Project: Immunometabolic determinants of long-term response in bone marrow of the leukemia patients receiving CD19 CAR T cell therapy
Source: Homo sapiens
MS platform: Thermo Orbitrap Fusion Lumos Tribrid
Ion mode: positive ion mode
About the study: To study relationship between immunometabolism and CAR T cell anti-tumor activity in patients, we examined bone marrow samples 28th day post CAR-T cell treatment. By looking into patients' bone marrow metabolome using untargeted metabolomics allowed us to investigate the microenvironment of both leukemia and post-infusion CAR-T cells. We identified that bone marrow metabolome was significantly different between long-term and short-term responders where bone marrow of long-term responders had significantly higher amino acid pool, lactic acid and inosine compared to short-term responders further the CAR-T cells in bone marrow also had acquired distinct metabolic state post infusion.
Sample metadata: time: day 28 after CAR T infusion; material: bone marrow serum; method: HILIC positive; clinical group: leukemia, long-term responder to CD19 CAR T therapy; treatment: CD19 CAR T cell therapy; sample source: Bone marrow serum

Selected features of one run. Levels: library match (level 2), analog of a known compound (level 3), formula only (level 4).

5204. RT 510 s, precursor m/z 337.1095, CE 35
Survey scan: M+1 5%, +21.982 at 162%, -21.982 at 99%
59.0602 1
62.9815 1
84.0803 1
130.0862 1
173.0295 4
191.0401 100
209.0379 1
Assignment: No confident match or formula.

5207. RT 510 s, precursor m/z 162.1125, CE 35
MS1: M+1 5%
41.0384 4
43.0177 62 C2H3O+
44.0493 7 C2H6N+
45.0571 2
56.0492 2
57.0333 16 C3H5O+
58.0649 9 C3H8N+
59.0727 8
60.0441 2
60.0805 100 C3H10N+
61.0282 3
69.0334 2
72.0442 2
84.0443 3
85.0281 50 C4H5O2+ (C3H11NO lost)
85.9156 1
90.0754 2
97.0281 3
98.0598 2
102.0911 30 C5H12NO+ (C2H4O2 lost)
103.0387 58 C4H7O3+ (C3H9N lost)
142.8192 2
146.9308 1
148.8112 2
152.9301 2
156.0896 2
162.1122 58 C7H16NO3+ precursor
Assignment: Ion formula C7H16NO3+; adduct and structure open. Likely class: Organonitrogen compounds. (p = 1.00)

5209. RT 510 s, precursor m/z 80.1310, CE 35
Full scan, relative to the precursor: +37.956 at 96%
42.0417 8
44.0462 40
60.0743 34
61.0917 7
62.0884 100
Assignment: No confident match or formula.

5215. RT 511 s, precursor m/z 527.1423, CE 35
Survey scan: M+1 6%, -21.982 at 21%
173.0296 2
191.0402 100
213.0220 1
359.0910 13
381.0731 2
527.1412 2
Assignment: No annotation.

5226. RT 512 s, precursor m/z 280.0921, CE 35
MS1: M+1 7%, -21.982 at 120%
60.0805 2 C3H10N+ protonated trimethylamine
70.0671 1
71.0727 2
81.9667 1
84.0772 1
86.0961 28 C5H12N+
88.0754 2
104.1066 100 C5H14NO+ choline
128.1067 1
140.0983 1
165.0729 3
221.0180 24 C5H11NaO6P+ from *CCOP(=O)([O-])OCC(O)CO
247.0581 1
280.0920 9 C8H20NNaO6P+ precursor
Assignment: Putatively Glycero-3-phosphocholine (C8H20NO6P, [M+Na]+): C[N+](C)(C)CCOP(=O)([O-])OCC(O)CO. Compound class: Lipids and lipid-like molecules / Glycerophospholipids.

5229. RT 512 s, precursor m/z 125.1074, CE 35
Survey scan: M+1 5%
41.0384 9 C3H5+ (C4H8N2 lost)
42.0336 12 C2H4N+ (C5H9N lost)
51.0285 3
53.9438 3
56.0493 5 C3H6N+ (C4H7N lost)
57.0696 24 C4H9+ (C3H4N2 lost)
61.0917 5
62.0441 2
69.0444 47 C3H5N2+ (C4H8 lost)
82.0521 3
84.0440 23
85.9083 3
92.0762 2
95.0600 8 C5H7N2+ (C2H6 lost)
105.9358 2
107.0601 4
109.0756 22 C6H9N2+ (CH4 lost)
110.0834 24
125.1069 100 C7H13N2+ precursor
Assignment: Ion formula C7H13N2+; adduct and structure open. Likely class: Azoles. (p = 1.00)

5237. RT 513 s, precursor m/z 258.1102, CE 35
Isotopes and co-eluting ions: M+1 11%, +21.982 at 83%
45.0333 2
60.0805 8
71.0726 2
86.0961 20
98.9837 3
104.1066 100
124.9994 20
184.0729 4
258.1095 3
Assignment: Not annotated.

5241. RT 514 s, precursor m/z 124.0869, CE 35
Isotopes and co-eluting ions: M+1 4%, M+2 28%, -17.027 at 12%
42.0336 100 C2H4N+ (C4H6N2 lost)
47.8985 3
66.0336 5 C4H4N+ (C2H6N2 lost)
75.8933 3
83.0600 39 C4H7N2+ (C2H3N lost)
88.0514 4
102.8972 4
107.0600 5 C6H7N2+ (NH3 lost)
124.0865 71 C6H10N3+ precursor
Assignment: Ion formula C6H10N3+; adduct and structure open. (p = 0.98)

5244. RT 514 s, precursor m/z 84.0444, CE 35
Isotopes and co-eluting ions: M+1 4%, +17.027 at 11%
41.0384 29 C3H5+ (HNCO lost)
42.0336 81 C2H4N+ (C2H2O lost)
43.0177 37 C2H3O+ (C2H3N lost)
43.0370 15
44.0130 1
52.0406 1
55.0177 2
56.0492 81 C3H6N+ (CO lost)
84.0440 100 C4H6NO+ precursor
Assignment: Ion formula C4H6NO+; adduct and structure open. May be an in-source fragment. (p = 0.97)

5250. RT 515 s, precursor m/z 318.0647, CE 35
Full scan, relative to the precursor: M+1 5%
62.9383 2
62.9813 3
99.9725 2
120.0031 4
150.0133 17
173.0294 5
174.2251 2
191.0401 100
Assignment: Not annotated.

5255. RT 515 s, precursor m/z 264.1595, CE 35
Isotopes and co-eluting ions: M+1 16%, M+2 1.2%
70.0648 7 C4H8N+
88.0754 51 C4H10NO+
91.0539 2
109.0644 7 C7H9O+
114.0910 1
121.0644 26 C8H9O+
128.1066 26 C7H14NO+
149.0958 100 C10H13O+
159.0801 1
177.0907 3
264.1591 12 C15H22NO3+ precursor
Assignment: Ion formula C15H22NO3+; adduct and structure open. Likely class: Organooxygen compounds. (p = 1.00)

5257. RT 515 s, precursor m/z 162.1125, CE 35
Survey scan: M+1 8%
41.0384 4
43.0176 67 C2H3O+
44.0493 10 C2H6N+
46.0102 2
47.9838 2
50.8958 2
57.0332 18 C3H5O+
58.0649 10 C3H8N+
59.0727 7
60.0442 3
60.0805 100 C3H10N+
61.0282 4
63.0673 2
69.0332 5 C4H5O+ (C3H11NO2 lost)
70.0648 3
72.0441 4 C3H6NO+ (C4H10O2 lost)
84.0441 4
85.0280 55 C4H5O2+ (C3H11NO lost)
97.0281 4
102.0910 29 C5H12NO+ (C2H4O2 lost)
103.0385 57 C4H7O3+ (C3H9N lost)
150.8907 2
150.9522 3
162.1119 56 C7H16NO3+ precursor
Assignment: Ion formula C7H16NO3+; adduct and structure open. Likely class: Organonitrogen compounds. (p = 1.00)

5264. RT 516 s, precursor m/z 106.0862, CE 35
42.0336 35 C2H4N+ (C2H8O2 lost)
43.0176 3
44.0493 15 C2H6N+ (C2H6O2 lost)
45.0333 17 C2H5O+ (C2H7NO lost)
60.0441 100 C2H6NO+ (C2H6O lost)
68.0492 1
70.0286 1
70.0648 30 C4H8N+ (2 H2O lost)
88.0389 10
88.0753 24 C4H10NO+ (H2O lost)
106.0858 14 C4H12NO2+ precursor
Assignment: C4H12NO2+; most likely C4H11NO2 as [M+H]+. No structure assigned. (p = 0.99).
Possible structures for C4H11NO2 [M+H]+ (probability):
  Diethanolamine, OCCNCCO, p=13%
  other, p=87%

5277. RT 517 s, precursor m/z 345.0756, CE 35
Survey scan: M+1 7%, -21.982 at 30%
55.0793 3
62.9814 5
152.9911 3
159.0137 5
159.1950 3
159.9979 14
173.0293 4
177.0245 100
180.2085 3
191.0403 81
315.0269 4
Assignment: No confident match or formula.

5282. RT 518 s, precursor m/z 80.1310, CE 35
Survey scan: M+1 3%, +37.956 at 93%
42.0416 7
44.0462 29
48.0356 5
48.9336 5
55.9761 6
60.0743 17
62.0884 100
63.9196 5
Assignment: Unknown.

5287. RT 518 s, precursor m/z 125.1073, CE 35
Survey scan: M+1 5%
40.9139 2
41.0385 6 C3H5+ (C4H8N2 lost)
42.0336 9 C2H4N+ (C5H9N lost)
56.0493 4 C3H6N+ (C4H7N lost)
57.0696 24 C4H9+ (C3H4N2 lost)
61.0918 3
69.0444 51 C3H5N2+ (C4H8 lost)
73.0807 2
80.0493 4 C5H6N+ (C2H7N lost)
83.0602 5 C4H7N2+ (C3H6 lost)
84.0440 8
91.9720 2
95.0600 8 C5H7N2+ (C2H6 lost)
107.0599 4
109.0756 25 C6H9N2+ (CH4 lost)
110.0834 19
125.1069 100 C7H13N2+ precursor
Assignment: Ion formula C7H13N2+; adduct and structure open. Likely class: Azoles. (p = 1.00)

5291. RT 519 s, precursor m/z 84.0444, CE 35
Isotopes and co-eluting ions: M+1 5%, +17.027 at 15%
41.0384 11 C3H5+ (HNCO lost)
42.0336 100 C2H4N+ (C2H2O lost)
43.0177 50 C2H3O+ (C2H3N lost)
43.0370 21
47.9868 2
56.0257 2
56.0492 41 C3H6N+ (CO lost)
84.0441 42 C4H6NO+ precursor
Assignment: Ion formula C4H6NO+; adduct and structure open. May be an in-source fragment. (p = 0.97)

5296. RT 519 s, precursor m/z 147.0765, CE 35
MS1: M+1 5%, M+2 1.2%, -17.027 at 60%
41.0384 5
56.0492 13 C3H6N+ (C2H5NO3 lost)
64.9270 2
84.0441 100 C4H6NO+ (CH5NO2 lost)
85.0280 1 C4H5O2+ (CH6N2O lost)
101.0706 2 C4H9N2O+ (CH2O2 lost)
102.0546 1 C4H8NO2+ (CH3NO lost)
130.0494 14 C5H8NO3+ (NH3 lost)
Assignment: Level 2: Glutamine | C5H10N2O3 | [M+H]+ | C(N)(CCC(=N)O)C(=O)O Stereochemistry is not determined. (Organic acids and derivatives > Carboxylic acids and derivatives)
